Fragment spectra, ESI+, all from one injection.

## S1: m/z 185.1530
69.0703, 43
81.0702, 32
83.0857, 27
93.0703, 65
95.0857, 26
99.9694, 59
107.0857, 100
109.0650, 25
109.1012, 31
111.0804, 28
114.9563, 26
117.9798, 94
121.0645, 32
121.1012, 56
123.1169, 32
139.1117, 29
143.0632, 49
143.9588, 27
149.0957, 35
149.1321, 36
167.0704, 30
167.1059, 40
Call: C11H21O2+; most likely C11H20O2 as [M+H]+. No structure assigned. (p = 0.94). Retention 4.0 min.
Annotated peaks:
- 69.0703 = C5H9+
- 81.0702 = C6H9+
- 83.0857 = C6H11+
- 93.0703 = C7H9+ (loss of C4H12O2)
- 95.0857 = C7H11+ (loss of C4H10O2)
- 107.0857 = C8H11+ (loss of C3H10O2)
- 109.1012 = C8H13+ (loss of C3H8O2)
- 111.0804 = C7H11O+ (loss of C4H10O)
- 121.1012 = C9H13+ (loss of C2H8O2)
- 123.1169 = C9H15+ (loss of C2H6O2)
- 139.1117 = C9H15O+ (loss of C2H6O)
- 149.1321 = C11H17+ (loss of 2 H2O)

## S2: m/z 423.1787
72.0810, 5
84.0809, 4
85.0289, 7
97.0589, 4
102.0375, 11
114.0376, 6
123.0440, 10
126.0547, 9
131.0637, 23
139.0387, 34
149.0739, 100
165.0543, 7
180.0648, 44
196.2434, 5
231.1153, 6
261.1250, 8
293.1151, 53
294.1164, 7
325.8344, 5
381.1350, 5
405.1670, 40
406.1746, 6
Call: C17H31N2O8S+; most likely C17H30N2O8S as [M+H]+. No structure assigned. (p = 0.94). Retention 7.1 min.
Annotated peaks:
- 72.0810 = C4H10N+
- 85.0289 = C4H5O2+
- 102.0375 = C4H8NS+
- 114.0376 = C5H8NS+
- 123.0440 = C7H7O2+
- 126.0547 = C6H8NO2+
- 131.0637 = C5H11N2S+
- 139.0387 = C7H7O3+
- 149.0739 = C5H13N2OS+
- 165.0543 = C9H9O3+
- 180.0648 = C9H10NO3+
- 231.1153 = C10H19N2O2S+
Ranked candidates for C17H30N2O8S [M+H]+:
- 0.11 CC(C)(CO)C(O)C(=O)NCCC(=O)NCCSC(=O)CC(O)CCC(=O)O
- 0.05 CC(O)(CC(=O)O)CC(=O)SCCNC(=O)CCNC(=O)C(O)C(C)(C)CO (in silico)
- 0.84 something else

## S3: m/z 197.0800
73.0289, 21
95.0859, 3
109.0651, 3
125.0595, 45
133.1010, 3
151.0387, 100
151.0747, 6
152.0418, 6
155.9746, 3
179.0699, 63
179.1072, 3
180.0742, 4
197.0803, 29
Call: The ion is C10H13O4+. Likely class: Organooxygen compounds. (p = 1.00). Retention 7.1 min.
Annotated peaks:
- 73.0289 = C3H5O2+
- 125.0595 = C7H9O2+ (loss of C3H4O2)
- 151.0387 = C8H7O3+ (loss of C2H6O)
- 151.0747 = C9H11O2+ (loss of CH2O2)
- 179.0699 = C10H11O3+ (loss of H2O)
- 197.0803 = C10H13O4+ (precursor)

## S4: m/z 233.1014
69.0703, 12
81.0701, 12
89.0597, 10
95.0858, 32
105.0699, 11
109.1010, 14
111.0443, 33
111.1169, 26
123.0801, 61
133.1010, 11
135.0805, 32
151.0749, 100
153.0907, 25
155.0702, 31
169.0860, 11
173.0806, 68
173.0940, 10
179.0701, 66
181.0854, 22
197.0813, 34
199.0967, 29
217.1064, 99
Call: C10H17O6+; most likely C10H16O6 as [M+H]+. No structure assigned. (p = 0.93). Retention 7.3 min.
Annotated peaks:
- 69.0703 = C5H9+
- 81.0701 = C6H9+
- 89.0597 = C4H9O2+
- 95.0858 = C7H11+
- 105.0699 = C8H9+
- 109.1010 = C8H13+
- 111.0443 = C6H7O2+
- 111.1169 = C8H15+
- 123.0801 = C8H11O+
- 135.0805 = C9H11O+ (loss of CH6O5)
- 151.0749 = C9H11O2+ (loss of CH6O4)
- 153.0907 = C9H13O2+ (loss of CH4O4)
- 155.0702 = C8H11O3+ (loss of C2H6O3)
- 169.0860 = C9H13O3+ (loss of CH2O2 + H2O)
- 173.0806 = C8H13O4+ (loss of C2H4O2)
- 179.0701 = C10H11O3+ (loss of 3 H2O)
- 197.0813 = C10H13O4+ (loss of 2 H2O)

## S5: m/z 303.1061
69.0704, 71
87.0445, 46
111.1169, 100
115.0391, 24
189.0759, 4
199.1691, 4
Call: Precursor ion composition C13H19O8+; no structure assigned. Retention 7.3 min.
Annotated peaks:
- 69.0704 = C5H9+
- 87.0445 = C4H7O2+
- 111.1169 = C8H15+
- 115.0391 = C5H7O3+

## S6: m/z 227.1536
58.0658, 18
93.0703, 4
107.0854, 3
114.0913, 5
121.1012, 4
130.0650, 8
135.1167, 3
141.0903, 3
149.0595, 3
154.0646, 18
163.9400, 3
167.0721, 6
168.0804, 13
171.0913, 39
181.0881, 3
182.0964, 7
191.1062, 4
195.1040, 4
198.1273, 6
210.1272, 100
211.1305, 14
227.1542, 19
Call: C15H19N2+; most likely C15H18N2 as [M+H]+. No structure assigned. (p = 0.97). Retention 7.3 min.
Annotated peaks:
- 58.0658 = C3H8N+
- 130.0650 = C9H8N+ (loss of C6H11N)
- 154.0646 = C11H8N+ (loss of C4H11N)
- 168.0804 = C12H10N+ (loss of C3H9N)
- 171.0913 = C11H11N2+ (loss of C4H8)
- 182.0964 = C13H12N+ (loss of C2H7N)
- 198.1273 = C14H16N+ (loss of CH3N)
- 210.1272 = C15H16N+ (loss of NH3)
- 227.1542 = C15H19N2+ (precursor)
Ranked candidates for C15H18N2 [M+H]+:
- 0.16 CC(C)=CC1NCCc2c[nH]c3cccc1c23
- 0.84 something else

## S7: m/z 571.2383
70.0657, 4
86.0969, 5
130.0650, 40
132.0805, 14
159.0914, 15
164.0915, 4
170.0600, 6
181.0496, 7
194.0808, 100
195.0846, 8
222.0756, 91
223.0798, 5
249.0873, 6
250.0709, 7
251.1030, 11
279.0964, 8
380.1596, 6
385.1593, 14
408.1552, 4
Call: C28H35N4O9+; most likely C28H34N4O9 as [M+H]+. No structure assigned. Likely class: Carboxylic acids and derivatives. (p = 0.94). Retention 7.4 min.
Annotated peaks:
- 70.0657 = C4H8N+
- 86.0969 = C5H12N+
- 130.0650 = C9H8N+
- 132.0805 = C9H10N+
- 159.0914 = C10H11N2+
- 164.0915 = C6H14NO4+
- 170.0600 = C11H8NO+
- 181.0496 = C9H9O4+
- 194.0808 = C10H12NO3+
- 222.0756 = C11H12NO4+
- 249.0873 = C12H13N2O4+
- 250.0709 = C12H12NO5+
- 251.1030 = C12H15N2O4+
- 279.0964 = C13H15N2O5+
- 380.1596 = C21H22N3O4+
- 385.1593 = C17H25N2O8+
- 408.1552 = C22H22N3O5+
Ranked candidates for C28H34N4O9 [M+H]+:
- 0.50 TMC-2A, COc1c(O)cc2c(c1O)CN(C(=O)C(N)Cc1c[nH]c3ccccc13)C(C(=O)NC(CC(CO)CO)C(=O)O)C2
- 0.04 COc1cc2c(c(O)c1O)CC(C(=O)NC(CC(CO)CO)C(=O)O)N(C(=O)C(N)Cc1c[nH]c3ccccc13)C2 (in silico)
- 0.46 something else

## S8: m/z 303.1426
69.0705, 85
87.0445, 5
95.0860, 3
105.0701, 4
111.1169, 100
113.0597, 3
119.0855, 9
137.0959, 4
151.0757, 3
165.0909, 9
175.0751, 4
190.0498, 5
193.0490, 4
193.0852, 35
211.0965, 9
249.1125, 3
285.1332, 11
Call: C14H23O7+; most likely C14H22O7 as [M+H]+. No structure assigned. (p = 0.80). Retention 7.4 min.
Annotated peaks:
- 69.0705 = C5H9+
- 87.0445 = C4H7O2+
- 105.0701 = C8H9+
- 111.1169 = C8H15+
- 119.0855 = C9H11+
- 165.0909 = C10H13O2+
- 175.0751 = C11H11O2+
- 193.0852 = C11H13O3+
- 211.0965 = C11H15O4+ (loss of C3H8O3)
- 285.1332 = C14H21O6+ (loss of H2O)

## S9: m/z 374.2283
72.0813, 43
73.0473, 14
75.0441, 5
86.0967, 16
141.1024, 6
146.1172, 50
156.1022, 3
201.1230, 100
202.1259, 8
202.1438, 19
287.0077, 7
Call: C17H32N3O6+; most likely C17H31N3O6 as [M+H]+. No structure assigned. (p = 0.96). Retention 7.4 min.
Annotated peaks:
- 72.0813 = C4H10N+
- 75.0441 = C3H7O2+
- 86.0967 = C5H12N+
- 141.1024 = C7H13N2O+
- 146.1172 = C7H16NO2+
- 201.1230 = C9H17N2O3+
- 202.1438 = C10H20NO3+

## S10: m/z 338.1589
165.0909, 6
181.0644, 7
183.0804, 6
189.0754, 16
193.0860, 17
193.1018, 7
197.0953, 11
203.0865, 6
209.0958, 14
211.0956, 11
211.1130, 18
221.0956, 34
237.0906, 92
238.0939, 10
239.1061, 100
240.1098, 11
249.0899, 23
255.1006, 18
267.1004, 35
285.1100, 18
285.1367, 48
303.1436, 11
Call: The ion is C17H24NO6+. (p = 0.96). Retention 7.5 min.
Annotated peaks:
- 165.0909 = C10H13O2+
- 181.0644 = C13H9O+
- 183.0804 = C13H11O+
- 189.0754 = C8H13O5+
- 193.0860 = C11H13O3+
- 193.1018 = C15H13+
- 197.0953 = C14H13O+
- 203.0865 = C16H11+
- 209.0958 = C15H13O+
- 211.0956 = C11H15O4+
- 221.0956 = C16H13O+
- 237.0906 = C16H13O2+
- 239.1061 = C16H15O2+ (loss of CH9NO4)
- 249.0899 = C17H13O2+ (loss of H11NO4)
- 255.1006 = C16H15O3+ (loss of CH9NO3)
- 267.1004 = C17H15O3+ (loss of H9NO3)
- 285.1367 = C17H19NO3+•

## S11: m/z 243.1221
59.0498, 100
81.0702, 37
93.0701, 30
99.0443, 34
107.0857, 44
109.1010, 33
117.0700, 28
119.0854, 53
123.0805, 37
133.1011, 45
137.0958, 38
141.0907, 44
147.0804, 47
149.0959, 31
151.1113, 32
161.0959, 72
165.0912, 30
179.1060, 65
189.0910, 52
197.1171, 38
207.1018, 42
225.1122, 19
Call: C12H19O5+; most likely C12H18O5 as [M+H]+. No structure assigned. (p = 0.80). Retention 7.6 min.
Annotated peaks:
- 59.0498 = C3H7O+
- 81.0702 = C6H9+
- 93.0701 = C7H9+
- 99.0443 = C5H7O2+
- 107.0857 = C8H11+
- 109.1010 = C8H13+
- 117.0700 = C9H9+
- 119.0854 = C9H11+
- 123.0805 = C8H11O+
- 133.1011 = C10H13+
- 137.0958 = C9H13O+
- 141.0907 = C8H13O2+
- 147.0804 = C10H11O+ (loss of C2H8O4)
- 149.0959 = C10H13O+ (loss of C2H6O4)
- 151.1113 = C10H15O+ (loss of C2H4O4)
- 161.0959 = C11H13O+ (loss of CH6O4)
- 165.0912 = C10H13O2+ (loss of C2H6O3)
- 179.1060 = C11H15O2+ (loss of CH2O2 + H2O)
- 189.0910 = C12H13O2+ (loss of 3 H2O)
- 197.1171 = C11H17O3+ (loss of CH2O2)
- 207.1018 = C12H15O3+ (loss of 2 H2O)
- 225.1122 = C12H17O4+ (loss of H2O)

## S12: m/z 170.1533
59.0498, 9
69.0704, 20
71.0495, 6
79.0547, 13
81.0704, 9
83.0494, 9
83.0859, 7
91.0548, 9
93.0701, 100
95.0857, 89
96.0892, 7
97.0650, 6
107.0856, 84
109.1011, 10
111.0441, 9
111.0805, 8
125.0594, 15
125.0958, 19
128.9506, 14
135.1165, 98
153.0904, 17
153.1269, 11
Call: C10H20NO+; most likely C10H16O as [M+NH4]+. No structure assigned. (p = 0.93). Retention 7.7 min.
Annotated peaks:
- 59.0498 = C3H7O+
- 69.0704 = C5H9+
- 71.0495 = C4H7O+ (loss of C6H13N)
- 79.0547 = C6H7+ (loss of C4H13NO)
- 81.0704 = C6H9+ (loss of C4H11NO)
- 83.0494 = C5H7O+ (loss of C5H13N)
- 83.0859 = C6H11+ (loss of C4H9NO)
- 91.0548 = C7H7+ (loss of C3H13NO)
- 93.0701 = C7H9+ (loss of C3H11NO)
- 95.0857 = C7H11+ (loss of C3H9NO)
- 97.0650 = C6H9O+ (loss of C4H11N)
- 107.0856 = C8H11+ (loss of C2H9NO)
- 109.1011 = C8H13+ (loss of C2H7NO)
- 111.0805 = C7H11O+ (loss of C3H9N)
- 125.0958 = C8H13O+ (loss of C2H7N)
- 135.1165 = C10H15+ (loss of H2O + NH3)
- 153.1269 = C10H17O+ (loss of NH3)

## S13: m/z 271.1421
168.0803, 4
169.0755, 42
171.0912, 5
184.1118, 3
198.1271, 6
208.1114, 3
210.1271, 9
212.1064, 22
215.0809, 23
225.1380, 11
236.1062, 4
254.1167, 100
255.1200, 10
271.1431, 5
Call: C16H19N2O2+; most likely C16H18N2O2 as [M+H]+. No structure assigned. (p = 0.88). Retention 7.7 min.
Annotated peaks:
- 168.0803 = C12H10N+
- 169.0755 = C11H9N2+
- 171.0912 = C11H11N2+
- 198.1271 = C14H16N+ (loss of C2H3NO2)
- 210.1271 = C15H16N+ (loss of CH3NO2)
- 212.1064 = C14H14NO+ (loss of C2H5NO)
- 215.0809 = C12H11N2O2+ (loss of C4H8)
- 225.1380 = C15H17N2+ (loss of CH2O2)
- 254.1167 = C16H16NO2+ (loss of NH3)
- 271.1431 = C16H19N2O2+ (precursor)
Ranked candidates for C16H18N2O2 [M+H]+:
- 0.24 clavicipitic acid, CC(C)=CC1NC(C(=O)O)Cc2c[nH]c3cccc1c23
- 0.05 CC1=CCc2cccc3[nH]cc(c23)CC(C(=O)O)NC1
- 0.05 CC(C)=CCc1cccc2c(CC(=N)C(=O)O)c[nH]c12 (in silico)
- 0.04 C=C(C)C=Cc1cccc2[nH]cc(CC(N)C(=O)O)c12
- 0.62 something else

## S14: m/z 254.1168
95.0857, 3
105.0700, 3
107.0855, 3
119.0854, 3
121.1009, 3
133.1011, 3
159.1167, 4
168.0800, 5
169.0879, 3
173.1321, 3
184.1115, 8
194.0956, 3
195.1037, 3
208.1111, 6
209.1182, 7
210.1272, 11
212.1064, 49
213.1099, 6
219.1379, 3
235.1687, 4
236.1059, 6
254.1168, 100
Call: The ion is C16H16NO2+. (p = 0.99). Retention 7.7 min.
Annotated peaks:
- 95.0857 = C7H11+
- 105.0700 = C8H9+
- 107.0855 = C8H11+
- 119.0854 = C9H11+
- 133.1011 = C10H13+
- 168.0800 = C12H10N+ (loss of C4H6O2)
- 184.1115 = C13H14N+ (loss of C3H2O2)
- 194.0956 = C14H12N+ (loss of C2H4O2)
- 210.1272 = C15H16N+ (loss of CO2)
- 212.1064 = C14H14NO+ (loss of C2H2O)
- 236.1059 = C16H14NO+ (loss of H2O)
- 254.1168 = C16H16NO2+ (precursor)

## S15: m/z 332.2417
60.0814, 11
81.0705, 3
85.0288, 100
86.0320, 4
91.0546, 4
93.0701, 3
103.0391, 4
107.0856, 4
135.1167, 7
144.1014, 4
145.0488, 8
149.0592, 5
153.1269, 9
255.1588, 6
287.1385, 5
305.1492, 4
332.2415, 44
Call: acylcarnitine; CAR 10:0;O; C17H33NO5; [M+H]+. Retention 7.7 min.
Annotated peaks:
- 60.0814 = C3H10N+
- 85.0288 = C4H5O2+
- 91.0546 = C7H7+
- 103.0391 = C4H7O3+
- 135.1167 = C10H15+
- 145.0488 = C6H9O4+
- 149.0592 = C9H9O2+
- 153.1269 = C10H17O+
- 255.1588 = C14H23O4+ (loss of C3H11NO)
- 332.2415 = C17H34NO5+ (precursor)

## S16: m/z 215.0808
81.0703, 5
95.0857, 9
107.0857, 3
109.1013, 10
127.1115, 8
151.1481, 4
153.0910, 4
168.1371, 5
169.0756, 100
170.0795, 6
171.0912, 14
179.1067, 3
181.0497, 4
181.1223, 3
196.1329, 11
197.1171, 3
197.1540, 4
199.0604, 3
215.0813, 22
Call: C12H11N2O2+; most likely C12H10N2O2 as [M+H]+. No structure assigned. (p = 0.93). Retention 7.7 min.
Annotated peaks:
- 169.0756 = C11H9N2+ (loss of CH2O2)
- 171.0912 = C11H11N2+ (loss of CO2)
- 215.0813 = C12H11N2O2+ (precursor)
Ranked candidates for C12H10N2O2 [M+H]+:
- 0.18 4,9-dihydro-3H-pyrido[3,4-b]indole-3-carboxylic acid, O=C(O)C1Cc2c([nH]c3ccccc23)C=N1
- 0.03 O=C(O)C1=C2N=c3ccccc3=C2CCN1 (in silico)
- 0.79 something else

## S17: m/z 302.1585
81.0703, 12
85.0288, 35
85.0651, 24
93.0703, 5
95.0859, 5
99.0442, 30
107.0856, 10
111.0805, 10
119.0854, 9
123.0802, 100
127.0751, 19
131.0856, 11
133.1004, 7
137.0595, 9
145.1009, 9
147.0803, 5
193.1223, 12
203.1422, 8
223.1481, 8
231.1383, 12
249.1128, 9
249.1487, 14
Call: C14H24NO6+; most likely C14H20O6 as [M+NH4]+. No structure assigned. (p = 0.95). Retention 7.7 min.
Annotated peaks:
- 81.0703 = C6H9+
- 85.0288 = C4H5O2+
- 85.0651 = C5H9O+
- 93.0703 = C7H9+
- 95.0859 = C7H11+
- 99.0442 = C5H7O2+
- 107.0856 = C8H11+
- 111.0805 = C7H11O+
- 119.0854 = C9H11+
- 123.0802 = C8H11O+
- 127.0751 = C7H11O2+
- 131.0856 = C10H11+
- 133.1004 = C10H13+
- 137.0595 = C8H9O2+
- 145.1009 = C11H13+
- 147.0803 = C10H11O+
- 193.1223 = C12H17O2+
- 249.1128 = C14H17O4+ (loss of 2 H2O + NH3)

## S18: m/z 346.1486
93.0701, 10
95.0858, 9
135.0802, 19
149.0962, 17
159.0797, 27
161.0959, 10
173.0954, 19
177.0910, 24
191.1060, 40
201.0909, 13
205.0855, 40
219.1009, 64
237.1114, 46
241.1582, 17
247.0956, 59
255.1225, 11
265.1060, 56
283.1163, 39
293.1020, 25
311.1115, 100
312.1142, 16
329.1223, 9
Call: C15H24NO8+; most likely C15H20O8 as [M+NH4]+. No structure assigned. (p = 0.91). Retention 7.8 min.
Annotated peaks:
- 93.0701 = C7H9+
- 95.0858 = C7H11+
- 135.0802 = C9H11O+
- 149.0962 = C10H13O+
- 159.0797 = C11H11O+
- 161.0959 = C11H13O+
- 173.0954 = C12H13O+
- 177.0910 = C11H13O2+
- 191.1060 = C12H15O2+
- 201.0909 = C13H13O2+
- 205.0855 = C12H13O3+
- 219.1009 = C13H15O3+
- 237.1114 = C13H17O4+
- 247.0956 = C14H15O4+ (loss of CH9NO4)
- 255.1225 = C13H19O5+ (loss of C2H5NO3)
- 265.1060 = C14H17O5+ (loss of CH7NO3)
- 283.1163 = C14H19O6+ (loss of CH5NO2)
- 293.1020 = C15H17O6+ (loss of 2 H2O + NH3)
- 311.1115 = C15H19O7+ (loss of H2O + NH3)
- 329.1223 = C15H21O8+ (loss of NH3)

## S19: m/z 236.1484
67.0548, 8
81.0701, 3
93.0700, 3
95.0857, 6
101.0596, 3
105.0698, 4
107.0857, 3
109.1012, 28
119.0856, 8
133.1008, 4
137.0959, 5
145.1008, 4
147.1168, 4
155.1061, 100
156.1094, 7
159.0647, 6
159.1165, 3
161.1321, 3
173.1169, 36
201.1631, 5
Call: C10H22NO5+; most likely C10H18O5 as [M+NH4]+. No structure assigned. (p = 0.95). Retention 7.8 min.
Annotated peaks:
- 67.0548 = C5H7+
- 95.0857 = C7H11+
- 109.1012 = C8H13+
- 119.0856 = C9H11+
- 137.0959 = C9H13O+ (loss of CH9NO4)
- 155.1061 = C9H15O2+ (loss of CH7NO3)
- 159.0647 = C7H11O4+ (loss of C3H11NO)
- 173.1169 = C9H17O3+ (loss of CH5NO2)
Ranked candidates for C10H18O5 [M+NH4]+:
- 0.53 2-Hydroxydecanedioic acid, O=C(O)CCCCCCCC(O)C(=O)O
- 0.47 something else

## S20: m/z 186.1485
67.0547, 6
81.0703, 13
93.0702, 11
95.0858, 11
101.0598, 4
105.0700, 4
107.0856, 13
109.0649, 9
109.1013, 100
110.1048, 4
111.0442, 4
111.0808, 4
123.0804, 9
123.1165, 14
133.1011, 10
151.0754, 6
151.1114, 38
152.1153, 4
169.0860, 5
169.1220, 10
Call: The ion is C10H20NO2+. (p = 1.00). Retention 7.8 min.
Annotated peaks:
- 67.0547 = C5H7+
- 81.0703 = C6H9+
- 93.0702 = C7H9+ (loss of C3H11NO2)
- 95.0858 = C7H11+ (loss of C3H9NO2)
- 107.0856 = C8H11+ (loss of C2H9NO2)
- 109.0649 = C7H9O+ (loss of C3H11NO)
- 109.1013 = C8H13+ (loss of C2H7NO2)
- 123.0804 = C8H11O+ (loss of C2H9NO)
- 123.1165 = C9H15+ (loss of CH5NO2)
- 133.1011 = C10H13+ (loss of 2 H2O + NH3)
- 151.1114 = C10H15O+ (loss of H2O + NH3)
- 169.1220 = C10H17O2+ (loss of NH3)

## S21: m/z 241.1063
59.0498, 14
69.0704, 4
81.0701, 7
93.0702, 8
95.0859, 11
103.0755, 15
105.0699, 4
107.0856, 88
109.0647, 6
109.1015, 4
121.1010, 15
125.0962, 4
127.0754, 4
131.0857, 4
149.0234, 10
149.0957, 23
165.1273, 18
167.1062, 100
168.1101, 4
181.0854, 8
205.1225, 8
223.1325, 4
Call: C12H17O5+; most likely C12H16O5 as [M+H]+. No structure assigned. (p = 0.95). Retention 7.8 min.
Annotated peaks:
- 59.0498 = C3H7O+
- 69.0704 = C5H9+
- 81.0701 = C6H9+
- 93.0702 = C7H9+
- 95.0859 = C7H11+
- 103.0755 = C5H11O2+
- 107.0856 = C8H11+
- 109.0647 = C7H9O+
- 121.1010 = C9H13+
- 149.0957 = C10H13O+ (loss of C2H4O4)
- 167.1062 = C10H15O2+ (loss of C2H2O3)
- 181.0854 = C10H13O3+ (loss of C2H4O2)

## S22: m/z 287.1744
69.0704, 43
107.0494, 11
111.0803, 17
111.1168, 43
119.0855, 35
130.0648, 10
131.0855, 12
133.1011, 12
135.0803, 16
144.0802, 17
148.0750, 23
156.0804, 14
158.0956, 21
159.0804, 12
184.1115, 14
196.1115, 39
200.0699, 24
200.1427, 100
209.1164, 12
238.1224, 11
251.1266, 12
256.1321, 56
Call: C17H23N2O2+; most likely C17H22N2O2 as [M+H]+. No structure assigned. (p = 0.93). Retention 7.9 min.
Annotated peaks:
- 69.0704 = C5H9+
- 107.0494 = C7H7O+
- 111.0803 = C7H11O+
- 111.1168 = C8H15+
- 119.0855 = C9H11+
- 130.0648 = C9H8N+
- 131.0855 = C10H11+
- 133.1011 = C10H13+
- 135.0803 = C9H11O+
- 144.0802 = C10H10N+
- 148.0750 = C9H10NO+
- 156.0804 = C11H10N+
- 158.0956 = C11H12N+
- 159.0804 = C11H11O+
- 184.1115 = C13H14N+
- 196.1115 = C14H14N+ (loss of C3H9NO2)
- 200.0699 = C12H10NO2+ (loss of C5H13N)
- 200.1427 = C14H18N+ (loss of C3H5NO2)
- 238.1224 = C16H16NO+ (loss of CH7NO)
- 256.1321 = C16H18NO2+ (loss of CH5N)
Ranked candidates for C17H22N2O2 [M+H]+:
- 0.27 CNC(Cc1c[nH]c2cccc(CC=C(C)C)c12)C(=O)O
- 0.05 CC(C)=CCC12CC(C(=O)O)N(C)C1Nc1ccccc12 (in silico)
- 0.68 something else

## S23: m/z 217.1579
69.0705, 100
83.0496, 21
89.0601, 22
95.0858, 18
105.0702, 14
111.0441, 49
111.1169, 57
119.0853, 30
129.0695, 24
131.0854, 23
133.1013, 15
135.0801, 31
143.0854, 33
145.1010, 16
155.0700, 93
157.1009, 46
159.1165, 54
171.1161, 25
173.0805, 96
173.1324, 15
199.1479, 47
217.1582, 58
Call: The ion is C15H21O+. (p = 1.00). Retention 8.0 min.
Annotated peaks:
- 69.0705 = C5H9+
- 83.0496 = C5H7O+
- 95.0858 = C7H11+
- 105.0702 = C8H9+
- 111.1169 = C8H15+
- 119.0853 = C9H11+ (loss of C6H10O)
- 129.0695 = C10H9+ (loss of C5H12O)
- 131.0854 = C10H11+ (loss of C5H10O)
- 133.1013 = C10H13+ (loss of C5H8O)
- 135.0801 = C9H11O+ (loss of C6H10)
- 143.0854 = C11H11+ (loss of C4H10O)
- 145.1010 = C11H13+ (loss of C4H8O)
- 157.1009 = C12H13+ (loss of C3H8O)
- 159.1165 = C12H15+ (loss of C3H6O)
- 171.1161 = C13H15+ (loss of C2H6O)
- 173.1324 = C13H17+ (loss of C2H4O)
- 199.1479 = C15H19+ (loss of H2O)
- 217.1582 = C15H21O+ (precursor)

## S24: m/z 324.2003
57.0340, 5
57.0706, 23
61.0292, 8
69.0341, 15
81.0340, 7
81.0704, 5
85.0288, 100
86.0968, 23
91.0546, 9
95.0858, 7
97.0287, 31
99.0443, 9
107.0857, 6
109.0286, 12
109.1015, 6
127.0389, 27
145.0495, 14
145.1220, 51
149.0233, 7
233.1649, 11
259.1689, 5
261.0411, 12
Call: The ion is C14H30NO7+. (p = 1.00). Retention 8.0 min.
Annotated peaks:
- 57.0340 = C3H5O+
- 57.0706 = C4H9+
- 61.0292 = C2H5O2+
- 69.0341 = C4H5O+
- 81.0340 = C5H5O+
- 81.0704 = C6H9+
- 85.0288 = C4H5O2+
- 91.0546 = C7H7+
- 95.0858 = C7H11+
- 97.0287 = C5H5O2+
- 99.0443 = C5H7O2+
- 107.0857 = C8H11+
- 109.0286 = C6H5O2+
- 109.1015 = C8H13+
- 127.0389 = C6H7O3+
- 145.0495 = C6H9O4+
- 145.1220 = C8H17O2+
- 149.0233 = C8H5O3+

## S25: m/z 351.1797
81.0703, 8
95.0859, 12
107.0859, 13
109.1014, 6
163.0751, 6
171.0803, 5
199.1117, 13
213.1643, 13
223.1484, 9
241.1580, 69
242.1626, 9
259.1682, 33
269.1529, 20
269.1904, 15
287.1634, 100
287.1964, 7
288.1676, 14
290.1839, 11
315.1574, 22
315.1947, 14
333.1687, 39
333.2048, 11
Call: C19H27O6+; most likely C19H26O6 as [M+H]+. No structure assigned. (p = 0.97). Retention 8.0 min.
Annotated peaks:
- 81.0703 = C6H9+
- 95.0859 = C7H11+
- 107.0859 = C8H11+
- 109.1014 = C8H13+
- 163.0751 = C10H11O2+
- 171.0803 = C12H11O+
- 199.1117 = C14H15O+
- 213.1643 = C16H21+
- 223.1484 = C17H19+
- 241.1580 = C17H21O+
- 259.1682 = C17H23O2+ (loss of C2H4O4)
- 269.1529 = C18H21O2+ (loss of CH6O4)
- 287.1634 = C18H23O3+ (loss of CH2O2 + H2O)
- 333.1687 = C19H25O5+ (loss of H2O)

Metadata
Organisms in the study include: Bacteria, Fungi
Mass spectrometer: Q Exactive Plus
Sample: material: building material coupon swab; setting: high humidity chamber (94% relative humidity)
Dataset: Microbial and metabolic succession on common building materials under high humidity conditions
